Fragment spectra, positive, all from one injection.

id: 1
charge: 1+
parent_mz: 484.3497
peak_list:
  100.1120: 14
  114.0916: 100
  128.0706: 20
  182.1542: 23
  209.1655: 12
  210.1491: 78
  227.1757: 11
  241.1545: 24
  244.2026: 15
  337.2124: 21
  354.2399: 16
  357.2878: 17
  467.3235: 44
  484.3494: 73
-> C24H46N5O5+; most likely C24H45N5O5 as [M+H]+. No structure assigned. tR 234 s.
Annotated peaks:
- 100.1120 C6H14N+
- 114.0916 C6H12NO+
- 128.0706 C6H10NO2+
- 182.1542 C11H20NO+
- 209.1655 C12H21N2O+
- 210.1491 C12H20NO2+
- 227.1757 C12H23N2O2+
- 241.1545 C12H21N2O3+
- 244.2026 C12H26N3O2+
- 337.2124 C18H29N2O4+
- 354.2399 C18H32N3O4+
- 467.3235 C24H43N4O5+ loss of NH3
- 484.3494 C24H46N5O5+ (precursor)

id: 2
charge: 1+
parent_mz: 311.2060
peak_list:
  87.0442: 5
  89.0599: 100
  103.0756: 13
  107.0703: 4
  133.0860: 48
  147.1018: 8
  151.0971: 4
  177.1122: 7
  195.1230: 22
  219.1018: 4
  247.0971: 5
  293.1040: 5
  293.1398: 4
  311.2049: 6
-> C14H31O7+; most likely C14H30O7 as [M+H]+. No structure assigned. tR 235 s.
Annotated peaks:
- 87.0442 C4H7O2+
- 89.0599 C4H9O2+
- 103.0756 C5H11O2+
- 107.0703 C4H11O3+
- 133.0860 C6H13O3+
- 147.1018 C7H15O3+
- 151.0971 C6H15O4+
- 177.1122 C8H17O4+
- 195.1230 C8H19O5+
- 311.2049 C14H31O7+ (precursor)

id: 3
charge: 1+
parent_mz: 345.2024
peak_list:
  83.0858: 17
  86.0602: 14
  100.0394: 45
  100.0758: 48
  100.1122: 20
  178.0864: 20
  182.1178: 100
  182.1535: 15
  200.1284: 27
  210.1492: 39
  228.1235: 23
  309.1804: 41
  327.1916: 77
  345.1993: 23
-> C16H29N2O6+; most likely C16H28N2O6 as [M+H]+. No structure assigned. tR 235 s.
Annotated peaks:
- 83.0858 C6H11+
- 86.0602 C4H8NO+
- 100.0394 C4H6NO2+
- 100.0758 C5H10NO+
- 100.1122 C6H14N+
- 178.0864 C10H12NO2+
- 182.1178 C10H16NO2+
- 182.1535 C11H20NO+
- 200.1284 C10H18NO3+
- 210.1492 C12H20NO2+
- 228.1235 C11H18NO4+
- 309.1804 C16H25N2O4+ loss of 2 H2O
- 327.1916 C16H27N2O5+ loss of H2O
- 345.1993 C16H29N2O6+ (precursor)

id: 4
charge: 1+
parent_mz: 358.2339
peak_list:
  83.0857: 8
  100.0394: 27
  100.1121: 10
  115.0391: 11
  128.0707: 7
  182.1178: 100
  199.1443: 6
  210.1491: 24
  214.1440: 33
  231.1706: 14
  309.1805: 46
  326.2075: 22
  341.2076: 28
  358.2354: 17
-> The ion is C17H32N3O5+. tR 237 s.
Annotated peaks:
- 83.0857 C6H11+
- 100.0394 C4H6NO2+
- 100.1121 C6H14N+
- 115.0391 C5H7O3+
- 128.0707 C6H10NO2+
- 182.1178 C10H16NO2+
- 199.1443 C10H19N2O2+
- 210.1491 C12H20NO2+
- 214.1440 C11H20NO3+
- 231.1706 C11H23N2O3+
- 309.1805 C16H25N2O4+ loss of CH7NO
- 326.2075 C16H28N3O4+ loss of CH4O
- 341.2076 C17H29N2O5+ loss of NH3
- 358.2354 C17H32N3O5+ (precursor)

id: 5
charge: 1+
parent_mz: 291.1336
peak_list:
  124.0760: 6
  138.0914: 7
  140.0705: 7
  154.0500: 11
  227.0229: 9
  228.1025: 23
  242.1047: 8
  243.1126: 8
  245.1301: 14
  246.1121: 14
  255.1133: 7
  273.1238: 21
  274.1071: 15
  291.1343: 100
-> C15H19N2O4+; most likely C15H18N2O4 as [M+H]+. No structure assigned. tR 239 s.
Annotated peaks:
- 124.0760 C7H10NO+
- 138.0914 C8H12NO+
- 140.0705 C7H10NO2+
- 154.0500 C7H8NO3+
- 228.1025 C14H14NO2+ loss of CH5NO2
- 242.1047 C14H14N2O2+•
- 243.1126 C14H15N2O2+ loss of CH4O2
- 246.1121 C14H16NO3+ loss of CH3NO
- 255.1133 C15H15N2O2+ loss of 2 H2O
- 273.1238 C15H17N2O3+ loss of H2O
- 274.1071 C15H16NO4+ loss of NH3
- 291.1343 C15H19N2O4+ (precursor)

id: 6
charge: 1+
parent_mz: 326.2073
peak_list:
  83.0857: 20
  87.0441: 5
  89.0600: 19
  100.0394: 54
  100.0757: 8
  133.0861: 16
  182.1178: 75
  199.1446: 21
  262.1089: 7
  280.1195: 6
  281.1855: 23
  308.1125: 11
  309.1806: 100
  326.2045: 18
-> The ion is C16H28N3O4+. Co-elutes with scan 4, which gives this ion as a fragment: possibly formed in the source. tR 240 s.
Annotated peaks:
- 83.0857 C6H11+
- 87.0441 C4H7O2+
- 100.0394 C4H6NO2+
- 100.0757 C5H10NO+
- 182.1178 C10H16NO2+
- 199.1446 C10H19N2O2+
- 281.1855 C15H25N2O3+ loss of CH3NO
- 309.1806 C16H25N2O4+ loss of NH3
- 326.2045 C16H28N3O4+ (precursor)

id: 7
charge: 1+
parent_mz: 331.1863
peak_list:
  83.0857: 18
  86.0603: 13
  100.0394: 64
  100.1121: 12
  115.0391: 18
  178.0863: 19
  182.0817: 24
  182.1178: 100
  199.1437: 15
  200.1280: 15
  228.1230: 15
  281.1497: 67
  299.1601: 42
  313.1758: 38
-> C15H27N2O6+; most likely C15H26N2O6 as [M+H]+. No structure assigned. tR 241 s.
Annotated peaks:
- 83.0857 C6H11+
- 86.0603 C4H8NO+
- 100.0394 C4H6NO2+
- 100.1121 C6H14N+
- 115.0391 C5H7O3+
- 178.0863 C10H12NO2+
- 182.0817 C9H12NO3+
- 182.1178 C10H16NO2+
- 199.1437 C10H19N2O2+
- 200.1280 C10H18NO3+
- 228.1230 C11H18NO4+
- 281.1497 C14H21N2O4+ loss of CH6O2
- 299.1601 C14H23N2O5+ loss of CH4O
- 313.1758 C15H25N2O5+ loss of H2O

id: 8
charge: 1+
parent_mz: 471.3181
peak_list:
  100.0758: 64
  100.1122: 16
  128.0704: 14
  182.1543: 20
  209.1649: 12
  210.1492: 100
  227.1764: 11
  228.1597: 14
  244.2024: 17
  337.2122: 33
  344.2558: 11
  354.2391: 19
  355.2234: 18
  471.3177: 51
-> C23H43N4O6+; most likely C23H42N4O6 as [M+H]+. No structure assigned. tR 245 s.
Annotated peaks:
- 100.0758 C5H10NO+
- 100.1122 C6H14N+
- 128.0704 C6H10NO2+
- 182.1543 C11H20NO+
- 209.1649 C12H21N2O+
- 210.1492 C12H20NO2+
- 227.1764 C12H23N2O2+
- 228.1597 C12H22NO3+
- 244.2024 C12H26N3O2+
- 337.2122 C18H29N2O4+
- 354.2391 C18H32N3O4+
- 355.2234 C18H31N2O5+
- 471.3177 C23H43N4O6+ (precursor)

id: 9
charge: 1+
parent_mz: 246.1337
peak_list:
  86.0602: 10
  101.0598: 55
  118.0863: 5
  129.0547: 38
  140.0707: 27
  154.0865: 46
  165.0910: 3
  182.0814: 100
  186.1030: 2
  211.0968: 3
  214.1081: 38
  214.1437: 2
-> C11H20NO5+; most likely C11H19NO5 as [M+H]+. No structure assigned. tR 246 s.
Annotated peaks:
- 86.0602 C4H8NO+
- 101.0598 C5H9O2+
- 118.0863 C5H12NO2+
- 129.0547 C6H9O3+
- 140.0707 C7H10NO2+
- 154.0865 C8H12NO2+ loss of C3H8O3
- 182.0814 C9H12NO3+ loss of C2H8O2
- 214.1081 C10H16NO4+ loss of CH4O

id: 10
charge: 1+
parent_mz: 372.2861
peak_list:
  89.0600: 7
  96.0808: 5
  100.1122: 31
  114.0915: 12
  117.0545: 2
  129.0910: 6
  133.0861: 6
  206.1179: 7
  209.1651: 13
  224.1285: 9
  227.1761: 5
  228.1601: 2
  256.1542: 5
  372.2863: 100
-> C19H38N3O4+; most likely C19H37N3O4 as [M+H]+. No structure assigned. tR 246 s.
Annotated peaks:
- 96.0808 C6H10N+
- 100.1122 C6H14N+
- 114.0915 C6H12NO+
- 117.0545 C5H9O3+
- 129.0910 C7H13O2+
- 209.1651 C12H21N2O+
- 227.1761 C12H23N2O2+
- 228.1601 C12H22NO3+
- 256.1542 C13H22NO4+
- 372.2863 C19H38N3O4+ (precursor)

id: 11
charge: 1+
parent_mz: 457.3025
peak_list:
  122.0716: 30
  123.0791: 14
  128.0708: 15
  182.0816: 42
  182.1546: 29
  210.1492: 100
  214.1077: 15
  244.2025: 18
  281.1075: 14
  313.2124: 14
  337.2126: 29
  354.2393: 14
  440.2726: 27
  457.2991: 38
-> The ion is C22H41N4O6+. Likely class: Carboxylic acids and derivatives. tR 250 s.
Annotated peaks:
- 122.0716 C6H8N3+
- 123.0791 C6H9N3+•
- 128.0708 C6H10NO2+
- 182.0816 C9H12NO3+
- 182.1546 C11H20NO+
- 210.1492 C12H20NO2+
- 214.1077 C10H16NO4+
- 244.2025 C12H26N3O2+
- 313.2124 C16H29N2O4+
- 337.2126 C18H29N2O4+
- 354.2393 C18H32N3O4+
- 457.2991 C22H41N4O6+ (precursor)

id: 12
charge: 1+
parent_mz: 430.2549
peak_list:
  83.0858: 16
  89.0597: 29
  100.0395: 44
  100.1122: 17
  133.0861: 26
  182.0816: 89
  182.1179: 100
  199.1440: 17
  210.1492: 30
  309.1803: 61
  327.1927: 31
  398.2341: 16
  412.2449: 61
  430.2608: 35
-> C20H36N3O7+; most likely C20H35N3O7 as [M+H]+. No structure assigned. tR 254 s.
Annotated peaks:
- 83.0858 C6H11+
- 89.0597 C4H9O2+
- 100.0395 C4H6NO2+
- 100.1122 C6H14N+
- 133.0861 C6H13O3+
- 182.0816 C9H12NO3+
- 182.1179 C10H16NO2+
- 199.1440 C10H19N2O2+
- 210.1492 C12H20NO2+
- 309.1803 C16H25N2O4+
- 327.1927 C16H27N2O5+
- 412.2449 C20H34N3O6+ loss of H2O

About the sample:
Sample origin: Pseudo-nitzschia subpacifica
Acquired on: Q-Exactive
Material: culture dissolved organic matter
Extract: filtered (DOM)
Title: Pseudonitzschia Metabolomes
